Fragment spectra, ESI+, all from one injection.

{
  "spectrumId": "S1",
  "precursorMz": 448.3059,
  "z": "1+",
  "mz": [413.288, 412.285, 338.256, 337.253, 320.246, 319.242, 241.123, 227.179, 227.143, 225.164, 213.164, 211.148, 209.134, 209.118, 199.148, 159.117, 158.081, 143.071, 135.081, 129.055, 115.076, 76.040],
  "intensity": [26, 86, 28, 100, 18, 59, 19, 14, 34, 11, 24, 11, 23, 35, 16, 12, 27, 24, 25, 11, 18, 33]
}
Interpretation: The ion is C26H42NO5+. Likely class: Steroids and steroid derivatives. Retention time: 464 s.
Annotated peaks: 412.285 C26H38NO3+ loss of 2 H2O; 337.253 C24H33O+; 319.242 C24H31+; 241.123 C16H17O2+; 227.143 C16H19O+; 225.164 C17H21+; 213.164 C16H21+; 211.148 C16H19+; 209.134 C16H17+; 209.118 C12H17O3+; 199.148 C15H19+; 159.117 C12H15+; 158.081 C7H12NO3+; 135.081 C9H11O+; 129.055 C6H9O3+; 115.076 C6H11O2+; 76.040 C2H6NO2+

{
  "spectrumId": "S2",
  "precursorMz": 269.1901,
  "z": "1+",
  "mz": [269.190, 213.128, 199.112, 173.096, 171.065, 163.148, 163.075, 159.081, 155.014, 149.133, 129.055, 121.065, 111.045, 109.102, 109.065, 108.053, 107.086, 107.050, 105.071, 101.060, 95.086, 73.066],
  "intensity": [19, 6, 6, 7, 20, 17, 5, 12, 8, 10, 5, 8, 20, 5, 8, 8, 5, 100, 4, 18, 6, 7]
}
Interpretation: The ion is C19H25O+. Retention time: 468 s.
Annotated peaks: 269.190 C19H25O+ precursor; 213.128 C15H17O+ loss of C4H8; 199.112 C14H15O+ loss of C5H10; 173.096 C12H13O+ loss of C7H12; 163.148 C12H19+; 159.081 C11H11O+; 149.133 C11H17+; 121.065 C8H9O+; 109.102 C8H13+; 109.065 C7H9O+; 107.086 C8H11+; 107.050 C7H7O+; 105.071 C8H9+; 95.086 C7H11+; 73.066 C4H9O+

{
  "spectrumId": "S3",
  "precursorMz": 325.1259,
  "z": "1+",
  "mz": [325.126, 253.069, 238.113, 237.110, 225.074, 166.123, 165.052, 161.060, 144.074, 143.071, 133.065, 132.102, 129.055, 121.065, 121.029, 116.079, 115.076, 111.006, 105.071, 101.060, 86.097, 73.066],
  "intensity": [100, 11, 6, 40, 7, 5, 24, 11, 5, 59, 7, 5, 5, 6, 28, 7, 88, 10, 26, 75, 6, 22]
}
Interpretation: Likely formula C14H22O7 ([M+Na]+, ion C14H22NaO7+). Retention time: 483 s.
Annotated peaks: 325.126 C14H22NaO7+ precursor; 253.069 C10H14NaO6+ loss of C4H8O; 237.110 C11H18NaO4+ loss of C3H4O3; 225.074 C9H14NaO5+; 165.052 C7H10NaO3+; 161.060 C10H9O2+; 133.065 C9H9O+; 129.055 C6H9O3+; 121.065 C8H9O+; 121.029 C7H5O2+; 115.076 C6H11O2+; 111.006 C3H4NaO3+; 105.071 C8H9+; 101.060 C5H9O2+; 73.066 C4H9O+

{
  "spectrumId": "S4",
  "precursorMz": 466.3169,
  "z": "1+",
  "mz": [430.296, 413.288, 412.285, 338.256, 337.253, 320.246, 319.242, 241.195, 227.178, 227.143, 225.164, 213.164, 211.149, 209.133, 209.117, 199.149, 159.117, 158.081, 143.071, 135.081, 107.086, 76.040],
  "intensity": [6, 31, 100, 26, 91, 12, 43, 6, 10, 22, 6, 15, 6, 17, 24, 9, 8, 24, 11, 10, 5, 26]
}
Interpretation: Tentative: glycocholic acid (C26H43NO6, [M+H]+), O=C(O)CNC(=O)CCC(C)C1CCC2C3C(O)CC4CC(O)CCC4(C)C3CC(O)C12C, or a close isomer. Class: Lipids and lipid-like molecules > Steroids and steroid derivatives. Retention time: 459 s.
Annotated peaks: 430.296 C26H40NO4+ loss of 2 H2O; 412.285 C26H38NO3+ loss of 3 H2O; 337.253 C24H33O+; 319.242 C24H31+; 227.143 C16H19O+; 225.164 C17H21+; 213.164 C16H21+; 211.149 C16H19+; 209.133 C16H17+; 199.149 C15H19+; 159.117 C12H15+; 158.081 C7H12NO3+; 107.086 C8H11+; 76.040 C2H6NO2+

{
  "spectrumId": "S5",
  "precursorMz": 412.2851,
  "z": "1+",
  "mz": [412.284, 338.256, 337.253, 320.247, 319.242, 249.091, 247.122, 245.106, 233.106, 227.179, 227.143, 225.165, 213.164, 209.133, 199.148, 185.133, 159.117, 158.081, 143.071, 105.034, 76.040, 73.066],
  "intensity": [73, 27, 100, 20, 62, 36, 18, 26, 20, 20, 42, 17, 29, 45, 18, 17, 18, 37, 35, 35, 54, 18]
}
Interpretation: The ion is C26H38NO3+. Likely class: Steroids and steroid derivatives. May be an in-source fragment. Retention time: 474 s.
Annotated peaks: 412.284 C26H38NO3+ precursor; 337.253 C24H33O+ loss of C2H5NO2; 319.242 C24H31+ loss of C2H7NO3; 247.122 C14H17NO3+•; 245.106 C14H15NO3+•; 233.106 C13H15NO3+•; 227.143 C16H19O+; 225.165 C17H21+; 213.164 C16H21+; 209.133 C16H17+; 199.148 C15H19+; 185.133 C14H17+; 159.117 C12H15+; 158.081 C7H12NO3+; 105.034 C7H5O+; 76.040 C2H6NO2+; 73.066 C4H9O+

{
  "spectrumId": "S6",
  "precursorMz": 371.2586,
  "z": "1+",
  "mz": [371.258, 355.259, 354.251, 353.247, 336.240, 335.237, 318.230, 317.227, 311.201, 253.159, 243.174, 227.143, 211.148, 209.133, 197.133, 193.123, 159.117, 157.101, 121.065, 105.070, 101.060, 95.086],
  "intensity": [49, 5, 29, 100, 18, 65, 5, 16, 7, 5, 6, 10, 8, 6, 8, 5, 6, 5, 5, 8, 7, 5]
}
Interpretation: The ion is C24H35O3+. Likely class: Steroids and steroid derivatives. Retention time: 473 s.
Annotated peaks: 371.258 C24H35O3+ precursor; 353.247 C24H33O2+ loss of H2O; 335.237 C24H31O+ loss of 2 H2O; 317.227 C24H29+ loss of 3 H2O; 311.201 C21H27O2+ loss of C3H8O; 253.159 C18H21O+; 243.174 C17H23O+; 227.143 C16H19O+; 211.148 C16H19+; 209.133 C16H17+; 197.133 C15H17+; 193.123 C12H17O2+; 159.117 C12H15+; 157.101 C12H13+; 121.065 C8H9O+; 105.070 C8H9+; 101.060 C5H9O2+; 95.086 C7H11+

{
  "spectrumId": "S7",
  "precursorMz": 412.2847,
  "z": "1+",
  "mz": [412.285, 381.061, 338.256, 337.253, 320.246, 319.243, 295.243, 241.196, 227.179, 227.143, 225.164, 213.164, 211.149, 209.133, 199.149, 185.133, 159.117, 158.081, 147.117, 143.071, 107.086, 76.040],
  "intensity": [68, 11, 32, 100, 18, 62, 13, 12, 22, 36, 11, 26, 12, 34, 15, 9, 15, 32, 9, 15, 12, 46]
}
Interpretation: The ion is C26H38NO3+. Likely class: Steroids and steroid derivatives. May be an in-source fragment. Retention time: 453 s.
Annotated peaks: 412.285 C26H38NO3+ precursor; 337.253 C24H33O+ loss of C2H5NO2; 319.243 C24H31+ loss of C2H7NO3; 295.243 C22H31+; 241.196 C18H25+; 227.143 C16H19O+; 225.164 C17H21+; 213.164 C16H21+; 211.149 C16H19+; 209.133 C16H17+; 199.149 C15H19+; 185.133 C14H17+; 159.117 C12H15+; 158.081 C7H12NO3+; 147.117 C11H15+; 107.086 C8H11+; 76.040 C2H6NO2+

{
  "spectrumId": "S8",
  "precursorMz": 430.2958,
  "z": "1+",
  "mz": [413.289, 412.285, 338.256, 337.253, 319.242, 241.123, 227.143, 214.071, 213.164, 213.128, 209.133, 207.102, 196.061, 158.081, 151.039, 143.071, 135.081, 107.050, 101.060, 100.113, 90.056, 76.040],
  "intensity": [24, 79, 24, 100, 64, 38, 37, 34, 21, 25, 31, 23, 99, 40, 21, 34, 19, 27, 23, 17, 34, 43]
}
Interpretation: The ion is C26H40NO4+. Retention time: 463 s.
Annotated peaks: 412.285 C26H38NO3+ loss of H2O; 337.253 C24H33O+ loss of C2H7NO3; 319.242 C24H31+; 241.123 C16H17O2+; 227.143 C16H19O+; 213.164 C16H21+; 213.128 C15H17O+; 209.133 C16H17+; 207.102 C12H15O3+; 196.061 C9H10NO4+; 158.081 C7H12NO3+; 151.039 C8H7O3+; 135.081 C9H11O+; 107.050 C7H7O+; 101.060 C5H9O2+; 100.113 C6H14N+; 90.056 C3H8NO2+; 76.040 C2H6NO2+

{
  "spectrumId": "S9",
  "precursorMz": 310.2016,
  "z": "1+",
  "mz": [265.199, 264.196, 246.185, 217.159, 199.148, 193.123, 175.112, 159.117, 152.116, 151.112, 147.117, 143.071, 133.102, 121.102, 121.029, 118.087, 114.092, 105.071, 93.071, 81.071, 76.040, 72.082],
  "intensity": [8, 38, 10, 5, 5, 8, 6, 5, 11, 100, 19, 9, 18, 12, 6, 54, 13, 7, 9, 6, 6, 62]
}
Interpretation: Likely formula C17H27NO4 ([M+H]+, ion C17H28NO4+). Likely class: Carboxylic acids and derivatives. Retention time: 468 s.
Annotated peaks: 264.196 C16H26NO2+ loss of CH2O2; 246.185 C16H24NO+ loss of CH2O2 + H2O; 217.159 C15H21O+ loss of C2H7NO3; 199.148 C15H19+; 193.123 C12H17O2+; 175.112 C12H15O+; 159.117 C12H15+; 151.112 C10H15O+; 147.117 C11H15+; 133.102 C10H13+; 121.102 C9H13+; 121.029 C7H5O2+; 118.087 C5H12NO2+; 114.092 C6H12NO+; 105.071 C8H9+; 93.071 C7H9+; 81.071 C6H9+; 76.040 C2H6NO2+; 72.082 C4H10N+
Structure candidates for C17H27NO4 [M+H]+, most likely first: 0.14 CCC=CCC1C(=O)CCC1CC(=O)NC(C(=O)O)C(C)C (in silico); 0.86 something else

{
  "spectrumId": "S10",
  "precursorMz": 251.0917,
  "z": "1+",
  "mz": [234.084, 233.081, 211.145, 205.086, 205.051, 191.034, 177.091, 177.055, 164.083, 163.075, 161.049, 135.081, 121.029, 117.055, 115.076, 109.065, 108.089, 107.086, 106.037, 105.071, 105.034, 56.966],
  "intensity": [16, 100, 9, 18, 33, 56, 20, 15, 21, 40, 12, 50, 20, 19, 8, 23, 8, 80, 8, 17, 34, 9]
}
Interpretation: Likely formula C13H14O5 ([M+H]+, ion C13H15O5+). Likely class: Isocoumarins and derivatives. Retention time: 469 s.
Annotated peaks: 233.081 C13H13O4+ loss of H2O; 205.086 C12H13O3+ loss of CH2O2; 205.051 C11H9O4+ loss of C2H6O; 191.034 C10H7O4+ loss of C3H8O; 177.091 C11H13O2+ loss of C2H2O3; 177.055 C10H9O3+ loss of C3H6O2; 164.083 C10H12O2+•; 163.075 C10H11O2+ loss of C3H4O3; 135.081 C9H11O+; 121.029 C7H5O2+; 117.055 C5H9O3+; 115.076 C6H11O2+; 109.065 C7H9O+; 107.086 C8H11+; 105.071 C8H9+; 105.034 C7H5O+
Structure candidates for C13H14O5 [M+H]+, most likely first: 0.29 Citrinin, CC1=C2C(=COC(C)C2C)C(=O)C(C(=O)O)=C1O; 0.22 COc1cc(O)c2c(=O)oc(CC(C)O)cc2c1; 0.49 something else

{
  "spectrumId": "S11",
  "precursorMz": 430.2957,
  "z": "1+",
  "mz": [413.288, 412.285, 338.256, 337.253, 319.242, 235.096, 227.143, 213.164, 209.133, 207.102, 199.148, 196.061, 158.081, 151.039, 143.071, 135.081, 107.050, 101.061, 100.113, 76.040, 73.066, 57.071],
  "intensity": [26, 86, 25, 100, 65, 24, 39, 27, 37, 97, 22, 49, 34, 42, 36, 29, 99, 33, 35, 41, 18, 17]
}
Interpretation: The ion is C26H40NO4+. Retention time: 473 s.
Annotated peaks: 412.285 C26H38NO3+ loss of H2O; 337.253 C24H33O+ loss of C2H7NO3; 319.242 C24H31+; 235.096 C13H15O4+; 227.143 C16H19O+; 213.164 C16H21+; 209.133 C16H17+; 207.102 C12H15O3+; 199.148 C15H19+; 196.061 C9H10NO4+; 158.081 C7H12NO3+; 151.039 C8H7O3+; 135.081 C9H11O+; 107.050 C7H7O+; 101.061 C5H9O2+; 100.113 C6H14N+; 76.040 C2H6NO2+; 73.066 C4H9O+; 57.071 C4H9+

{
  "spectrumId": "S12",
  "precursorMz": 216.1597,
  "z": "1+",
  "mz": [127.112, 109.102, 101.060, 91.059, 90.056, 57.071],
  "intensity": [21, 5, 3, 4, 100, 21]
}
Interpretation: Likely formula C11H21NO3 ([M+H]+, ion C11H22NO3+). Likely class: Carboxylic acids and derivatives. Retention time: 462 s.
Annotated peaks: 127.112 C8H15O+ loss of C3H7NO2; 109.102 C8H13+; 90.056 C3H8NO2+; 57.071 C4H9+

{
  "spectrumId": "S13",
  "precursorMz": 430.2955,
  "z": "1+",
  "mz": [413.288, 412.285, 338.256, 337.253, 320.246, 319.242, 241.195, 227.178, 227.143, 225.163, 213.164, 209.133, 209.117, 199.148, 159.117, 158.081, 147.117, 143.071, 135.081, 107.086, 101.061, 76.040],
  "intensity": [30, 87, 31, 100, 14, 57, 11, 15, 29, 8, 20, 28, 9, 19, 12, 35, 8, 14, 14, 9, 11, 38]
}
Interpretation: The ion is C26H40NO4+. Likely class: Steroids and steroid derivatives. Retention time: 453 s.
Annotated peaks: 412.285 C26H38NO3+ loss of H2O; 337.253 C24H33O+ loss of C2H7NO3; 319.242 C24H31+; 241.195 C18H25+; 227.143 C16H19O+; 213.164 C16H21+; 209.133 C16H17+; 199.148 C15H19+; 159.117 C12H15+; 158.081 C7H12NO3+; 147.117 C11H15+; 135.081 C9H11O+; 107.086 C8H11+; 101.061 C5H9O2+; 76.040 C2H6NO2+

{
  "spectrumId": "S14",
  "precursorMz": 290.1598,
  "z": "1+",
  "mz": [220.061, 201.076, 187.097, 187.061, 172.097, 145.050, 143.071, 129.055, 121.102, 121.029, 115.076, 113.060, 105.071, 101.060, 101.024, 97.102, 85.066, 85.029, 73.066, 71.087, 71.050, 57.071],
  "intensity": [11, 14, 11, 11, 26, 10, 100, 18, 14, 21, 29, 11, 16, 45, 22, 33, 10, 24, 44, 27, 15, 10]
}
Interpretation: The ion is C13H24NO6+. Retention time: 494 s.
Annotated peaks: 201.076 C9H13O5+ loss of C4H11NO; 187.097 C9H15O4+; 187.061 C8H11O5+; 172.097 C8H14NO3+; 145.050 C6H9O4+; 129.055 C6H9O3+; 121.102 C9H13+; 121.029 C7H5O2+; 115.076 C6H11O2+; 113.060 C6H9O2+; 105.071 C8H9+; 101.060 C5H9O2+; 101.024 C4H5O3+; 97.102 C7H13+; 85.066 C5H9O+; 85.029 C4H5O2+; 73.066 C4H9O+; 71.087 C5H11+; 71.050 C4H7O+; 57.071 C4H9+

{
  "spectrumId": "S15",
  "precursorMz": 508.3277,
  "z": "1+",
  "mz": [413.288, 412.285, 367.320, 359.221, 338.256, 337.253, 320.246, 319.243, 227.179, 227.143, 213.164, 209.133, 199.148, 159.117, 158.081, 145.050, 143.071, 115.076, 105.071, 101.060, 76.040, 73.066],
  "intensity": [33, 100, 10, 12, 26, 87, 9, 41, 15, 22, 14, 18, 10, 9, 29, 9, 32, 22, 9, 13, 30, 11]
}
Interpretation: Likely formula C28H45NO7 ([M+H]+, ion C28H46NO7+). Likely class: Steroids and steroid derivatives. Retention time: 463 s.
Annotated peaks: 412.285 C26H38NO3+ loss of C2H8O4; 227.143 C16H19O+; 213.164 C16H21+; 209.133 C16H17+; 159.117 C12H15+; 158.081 C7H12NO3+; 145.050 C6H9O4+; 115.076 C6H11O2+; 105.071 C8H9+; 101.060 C5H9O2+; 76.040 C2H6NO2+; 73.066 C4H9O+

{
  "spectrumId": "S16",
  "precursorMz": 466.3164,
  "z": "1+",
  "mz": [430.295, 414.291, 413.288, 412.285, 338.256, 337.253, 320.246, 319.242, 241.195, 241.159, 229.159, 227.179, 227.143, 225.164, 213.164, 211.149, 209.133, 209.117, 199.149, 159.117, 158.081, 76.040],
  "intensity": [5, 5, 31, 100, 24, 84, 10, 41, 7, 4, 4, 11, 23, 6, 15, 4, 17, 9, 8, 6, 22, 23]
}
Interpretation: Level 3: C26H43NO6 | [M+H]+ | glycocholic acid or isomer | CC(CCC(=O)NCC(=O)O)C1CCC2C3C(O)CC4CC(O)CCC4(C)C3CC(O)C12C. Belongs to Lipids and lipid-like molecules / Steroids and steroid derivatives. Retention time: 449 s.
Annotated peaks: 412.285 C26H38NO3+ loss of 3 H2O; 337.253 C24H33O+; 319.242 C24H31+; 241.195 C18H25+; 229.159 C16H21O+; 227.143 C16H19O+; 225.164 C17H21+; 213.164 C16H21+; 211.149 C16H19+; 209.133 C16H17+; 199.149 C15H19+; 159.117 C12H15+; 158.081 C7H12NO3+; 76.040 C2H6NO2+

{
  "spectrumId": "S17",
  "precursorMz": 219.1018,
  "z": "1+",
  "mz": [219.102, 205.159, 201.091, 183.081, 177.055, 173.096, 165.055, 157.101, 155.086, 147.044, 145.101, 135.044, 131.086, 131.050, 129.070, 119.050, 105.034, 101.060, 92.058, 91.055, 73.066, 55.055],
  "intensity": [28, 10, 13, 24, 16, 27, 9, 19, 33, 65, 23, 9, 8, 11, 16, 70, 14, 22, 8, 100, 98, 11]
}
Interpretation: The ion is C13H15O3+. Retention time: 480 s.
Annotated peaks: 219.102 C13H15O3+ precursor; 201.091 C13H13O2+ loss of H2O; 183.081 C13H11O+ loss of 2 H2O; 177.055 C10H9O3+ loss of C3H6; 173.096 C12H13O+ loss of CH2O2; 165.055 C9H9O3+ loss of C4H6; 157.101 C12H13+ loss of CH2O3; 155.086 C12H11+ loss of CH2O2 + H2O; 147.044 C9H7O2+ loss of C4H8O; 145.101 C11H13+ loss of C2H2O3; 135.044 C8H7O2+ loss of C5H8O; 131.086 C10H11+ loss of C3H4O3; 131.050 C9H7O+ loss of C4H8O2; 129.070 C10H9+ loss of C3H6O3; 119.050 C8H7O+; 105.034 C7H5O+; 101.060 C5H9O2+; 91.055 C7H7+; 73.066 C4H9O+; 55.055 C4H7+

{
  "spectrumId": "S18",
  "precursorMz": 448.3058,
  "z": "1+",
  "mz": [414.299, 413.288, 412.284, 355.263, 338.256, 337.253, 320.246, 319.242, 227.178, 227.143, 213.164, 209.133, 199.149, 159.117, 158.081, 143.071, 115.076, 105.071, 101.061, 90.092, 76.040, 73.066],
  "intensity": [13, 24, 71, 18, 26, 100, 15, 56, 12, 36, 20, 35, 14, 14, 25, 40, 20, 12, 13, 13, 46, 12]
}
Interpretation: The ion is C26H42NO5+. Likely class: Steroids and steroid derivatives. Retention time: 486 s.
Annotated peaks: 412.284 C26H38NO3+ loss of 2 H2O; 355.263 C24H35O2+ loss of C2H7NO3; 337.253 C24H33O+; 319.242 C24H31+; 227.143 C16H19O+; 213.164 C16H21+; 209.133 C16H17+; 199.149 C15H19+; 159.117 C12H15+; 158.081 C7H12NO3+; 115.076 C6H11O2+; 105.071 C8H9+; 101.061 C5H9O2+; 90.092 C4H12NO+; 76.040 C2H6NO2+; 73.066 C4H9O+

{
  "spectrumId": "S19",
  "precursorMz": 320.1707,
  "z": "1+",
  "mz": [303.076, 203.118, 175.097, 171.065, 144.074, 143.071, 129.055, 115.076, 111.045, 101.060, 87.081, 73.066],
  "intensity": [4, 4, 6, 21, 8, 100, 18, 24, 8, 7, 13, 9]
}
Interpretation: Likely formula C14H22O7 ([M+NH4]+, ion C14H26NO7+). Retention time: 472 s.
Annotated peaks: 175.097 C8H15O4+; 171.065 C8H11O4+; 129.055 C6H9O3+; 115.076 C6H11O2+; 111.045 C6H7O2+; 101.060 C5H9O2+; 87.081 C5H11O+; 73.066 C4H9O+

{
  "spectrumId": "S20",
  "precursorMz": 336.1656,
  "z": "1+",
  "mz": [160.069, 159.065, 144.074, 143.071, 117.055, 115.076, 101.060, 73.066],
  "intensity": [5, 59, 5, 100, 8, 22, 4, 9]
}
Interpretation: Likely formula C14H22O8 ([M+NH4]+, ion C14H26NO8+). Retention time: 470 s.
Annotated peaks: 159.065 C7H11O4+; 117.055 C5H9O3+; 115.076 C6H11O2+; 101.060 C5H9O2+; 73.066 C4H9O+

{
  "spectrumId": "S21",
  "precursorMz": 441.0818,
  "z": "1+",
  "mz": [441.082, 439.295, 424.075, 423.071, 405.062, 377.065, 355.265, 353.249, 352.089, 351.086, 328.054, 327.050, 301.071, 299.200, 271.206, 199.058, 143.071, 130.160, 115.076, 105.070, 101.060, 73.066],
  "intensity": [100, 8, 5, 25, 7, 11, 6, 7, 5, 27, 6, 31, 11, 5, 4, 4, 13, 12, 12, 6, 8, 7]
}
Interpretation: The ion is C22H17O10+. Retention time: 489 s.
Annotated peaks: 441.082 C22H17O10+ precursor; 423.071 C22H15O9+ loss of H2O; 405.062 C22H13O8+ loss of 2 H2O; 377.065 C21H13O7+ loss of CH2O2 + H2O; 351.086 C20H15O6+ loss of C2H2O4; 327.050 C17H11O7+; 301.071 C16H13O6+; 105.070 C8H9+

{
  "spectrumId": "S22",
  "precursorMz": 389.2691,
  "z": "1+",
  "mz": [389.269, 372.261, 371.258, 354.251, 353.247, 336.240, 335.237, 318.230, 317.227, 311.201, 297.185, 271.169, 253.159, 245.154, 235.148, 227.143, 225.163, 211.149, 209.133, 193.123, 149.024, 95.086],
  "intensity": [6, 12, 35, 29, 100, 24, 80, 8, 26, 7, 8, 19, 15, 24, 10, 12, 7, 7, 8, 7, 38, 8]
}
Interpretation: The ion is C24H37O4+. Likely class: Steroids and steroid derivatives. Retention time: 473 s.
Annotated peaks: 389.269 C24H37O4+ precursor; 371.258 C24H35O3+ loss of H2O; 353.247 C24H33O2+ loss of 2 H2O; 335.237 C24H31O+ loss of 3 H2O; 317.227 C24H29+ loss of H8O4; 311.201 C21H27O2+ loss of C3H10O2; 271.169 C18H23O2+; 245.154 C16H21O2+; 227.143 C16H19O+; 211.149 C16H19+; 209.133 C16H17+; 193.123 C12H17O2+; 149.024 C8H5O3+; 95.086 C7H11+

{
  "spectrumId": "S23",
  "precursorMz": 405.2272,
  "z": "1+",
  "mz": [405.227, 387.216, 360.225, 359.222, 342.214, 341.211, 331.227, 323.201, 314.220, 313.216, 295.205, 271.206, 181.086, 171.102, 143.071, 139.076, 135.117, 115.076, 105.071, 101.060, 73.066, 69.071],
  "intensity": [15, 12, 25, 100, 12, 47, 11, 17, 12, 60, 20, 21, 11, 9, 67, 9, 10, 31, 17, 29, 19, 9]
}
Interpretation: Likely formula C23H32O6 ([M+H]+, ion C23H33O6+). Retention time: 494 s.
Annotated peaks: 405.227 C23H33O6+ precursor; 359.222 C22H31O4+ loss of CH2O2; 341.211 C22H29O3+ loss of CH2O2 + H2O; 331.227 C21H31O3+ loss of C2H2O3; 323.201 C22H27O2+ loss of CH6O4; 313.216 C21H29O2+ loss of C2H4O4; 295.205 C21H27O+; 271.206 C19H27O+; 181.086 C10H13O3+; 171.102 C9H15O3+; 139.076 C8H11O2+; 135.117 C10H15+; 115.076 C6H11O2+; 105.071 C8H9+; 101.060 C5H9O2+; 73.066 C4H9O+; 69.071 C5H9+

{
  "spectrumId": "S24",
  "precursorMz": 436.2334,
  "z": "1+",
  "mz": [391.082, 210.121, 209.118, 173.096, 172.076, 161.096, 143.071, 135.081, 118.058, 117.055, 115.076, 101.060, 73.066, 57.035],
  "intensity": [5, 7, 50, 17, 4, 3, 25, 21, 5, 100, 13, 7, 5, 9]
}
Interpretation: Likely formula C23H30O7 ([M+NH4]+, ion C23H34NO7+). Likely class: Benzene and substituted derivatives. Retention time: 460 s.
Annotated peaks: 209.118 C12H17O3+; 173.096 C12H13O+; 135.081 C9H11O+; 117.055 C5H9O3+; 115.076 C6H11O2+; 101.060 C5H9O2+; 73.066 C4H9O+; 57.035 C3H5O+

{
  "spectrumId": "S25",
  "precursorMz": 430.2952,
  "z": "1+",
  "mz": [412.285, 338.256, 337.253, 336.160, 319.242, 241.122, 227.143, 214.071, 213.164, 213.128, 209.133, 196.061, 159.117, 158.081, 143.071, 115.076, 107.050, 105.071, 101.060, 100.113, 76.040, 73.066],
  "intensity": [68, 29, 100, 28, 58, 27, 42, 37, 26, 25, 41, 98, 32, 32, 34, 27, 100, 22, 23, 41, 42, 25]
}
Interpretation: The ion is C26H40NO4+. Retention time: 487 s.
Annotated peaks: 412.285 C26H38NO3+ loss of H2O; 337.253 C24H33O+ loss of C2H7NO3; 319.242 C24H31+; 241.122 C16H17O2+; 227.143 C16H19O+; 213.164 C16H21+; 213.128 C15H17O+; 209.133 C16H17+; 196.061 C9H10NO4+; 159.117 C12H15+; 158.081 C7H12NO3+; 115.076 C6H11O2+; 107.050 C7H7O+; 105.071 C8H9+; 101.060 C5H9O2+; 100.113 C6H14N+; 76.040 C2H6NO2+; 73.066 C4H9O+

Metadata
Source: Fusarium fujikuroi
Instrument: Q Exactive
Material: culture extract
Treatment: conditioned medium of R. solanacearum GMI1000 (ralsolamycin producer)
Medium: high-nitrogen ICI medium (60 mM NH4NO3)
Title: Fusarium
Tags: Co-Culture 10% ICI 100% ICI
MassIVE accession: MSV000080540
